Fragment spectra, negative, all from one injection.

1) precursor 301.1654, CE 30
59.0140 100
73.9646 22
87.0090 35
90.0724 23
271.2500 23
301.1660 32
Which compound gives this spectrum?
Composition C15H25O6-; not identified further. Observed at 15.8 min.
Annotated peaks: 301.1660 C15H25O6- (precursor); 87.0090 C3H3O3-; 59.0140 C2H3O2-

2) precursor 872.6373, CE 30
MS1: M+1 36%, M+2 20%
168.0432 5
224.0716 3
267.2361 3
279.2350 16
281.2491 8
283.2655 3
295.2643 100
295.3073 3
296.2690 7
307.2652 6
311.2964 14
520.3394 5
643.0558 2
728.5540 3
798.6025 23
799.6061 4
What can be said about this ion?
Level 3: PC 19:1_19:1 | C46H88NO8P | [M+CH3COO]-. Chain lengths come from the fragments; sn-positions and double-bond positions are open. Observed at 15.8 min.
Annotated peaks: 798.6025 C45H85NO8P- (C3H6O2 lost); 520.3394 C26H51NO7P-; 311.2964 C20H39O2-; 307.2652 C20H35O2-; 295.2643 C19H35O2-; 281.2491 C18H33O2-; 168.0432 C4H11NO4P-

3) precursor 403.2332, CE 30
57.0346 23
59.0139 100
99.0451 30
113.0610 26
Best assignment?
Composition C20H35O8-; not identified further. Observed at 15.8 min.
Annotated peaks: 113.0610 C6H9O2-; 99.0451 C5H7O2-; 59.0139 C2H3O2-; 57.0346 C3H5O-

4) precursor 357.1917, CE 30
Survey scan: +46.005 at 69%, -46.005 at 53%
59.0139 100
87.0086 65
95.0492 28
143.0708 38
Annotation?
Composition C18H29O7-; not identified further. Observed at 15.8 min.
Annotated peaks: 143.0708 C7H11O3-; 87.0086 C3H3O3-; 59.0139 C2H3O2-

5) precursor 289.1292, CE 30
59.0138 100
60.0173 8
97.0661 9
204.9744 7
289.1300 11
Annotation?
Composition C13H21O7-; not identified further. Observed at 15.8 min.
Annotated peaks: 289.1300 C13H21O7- (precursor); 97.0661 C6H9O- (C7H12O6 lost); 59.0138 C2H3O2-

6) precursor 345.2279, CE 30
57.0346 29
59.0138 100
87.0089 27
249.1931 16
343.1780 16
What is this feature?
Composition C18H33O6-; not identified further. Observed at 15.8 min.
Annotated peaks: 87.0089 C3H3O3-; 59.0138 C2H3O2-; 57.0346 C3H5O-

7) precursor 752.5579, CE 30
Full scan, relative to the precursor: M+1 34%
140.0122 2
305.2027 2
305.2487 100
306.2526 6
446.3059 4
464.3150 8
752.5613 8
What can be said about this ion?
C43H79NO7P-; most likely C43H80NO7P as [M-H]-. No structure assigned. Class: Glycerophospholipids. Observed at 15.8 min.
Annotated peaks: 752.5613 C43H79NO7P- (precursor); 464.3150 C23H47NO6P-; 305.2487 C20H33O2-

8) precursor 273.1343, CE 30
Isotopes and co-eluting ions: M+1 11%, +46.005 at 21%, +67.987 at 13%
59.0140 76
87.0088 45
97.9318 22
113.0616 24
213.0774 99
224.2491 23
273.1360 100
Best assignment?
Composition C13H21O6-; not identified further. Observed at 15.8 min.
Annotated peaks: 273.1360 C13H21O6- (precursor); 213.0774 C10H13O5- (C3H8O lost); 113.0616 C6H9O2- (C7H12O4 lost); 87.0088 C3H3O3- (C10H18O3 lost); 59.0140 C2H3O2-

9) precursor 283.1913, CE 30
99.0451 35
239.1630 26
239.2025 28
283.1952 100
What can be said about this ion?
Composition C16H27O4-; not identified further. Observed at 15.8 min.
Annotated peaks: 239.2025 C15H27O2- (CO2 lost); 99.0451 C5H7O2- (C11H20O2 lost)

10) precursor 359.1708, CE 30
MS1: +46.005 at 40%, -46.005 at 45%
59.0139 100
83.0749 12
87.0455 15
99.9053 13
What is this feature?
Composition C17H27O8-; not identified further. Observed at 15.8 min.
Annotated peaks: 87.0455 C4H7O2-; 59.0139 C2H3O2-

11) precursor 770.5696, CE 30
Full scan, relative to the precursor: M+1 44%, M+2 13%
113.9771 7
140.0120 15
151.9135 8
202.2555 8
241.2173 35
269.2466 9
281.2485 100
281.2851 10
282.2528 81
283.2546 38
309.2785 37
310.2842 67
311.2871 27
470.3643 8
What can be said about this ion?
Fragments are those of a phosphatidylethanolamine. Mass fits PE 18:1_20:1, C43H82NO8P, as [M-H]-. Observed at 15.8 min.
Annotated peaks: 281.2851 C19H37O-; 281.2485 C18H33O2-; 241.2173 C15H29O2-; 140.0120 C2H7NO4P-

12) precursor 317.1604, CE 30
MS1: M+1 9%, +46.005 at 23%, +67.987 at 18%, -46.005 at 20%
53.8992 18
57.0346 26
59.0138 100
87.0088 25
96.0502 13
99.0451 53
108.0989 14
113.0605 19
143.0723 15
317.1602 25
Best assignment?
Composition C15H25O7-; not identified further. Observed at 15.8 min.
Annotated peaks: 317.1602 C15H25O7- (precursor); 143.0723 C7H11O3- (C8H14O4 lost); 113.0605 C6H9O2-; 99.0451 C5H7O2-; 87.0088 C3H3O3-; 59.0138 C2H3O2-; 57.0346 C3H5O-

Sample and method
Organism: Caenorhabditis elegans
Acquired on: Thermo Orbitrap ID-X Tribrid
Material: whole worms (day 1 adults)
Method: negative mode lipidomics, C18
Medium: NGM plates with OP50, 51 mM NaCl
Time: day 1 adult
Genotype: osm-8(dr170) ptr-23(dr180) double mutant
Run details: sample source: C.Elegans tissue
Project: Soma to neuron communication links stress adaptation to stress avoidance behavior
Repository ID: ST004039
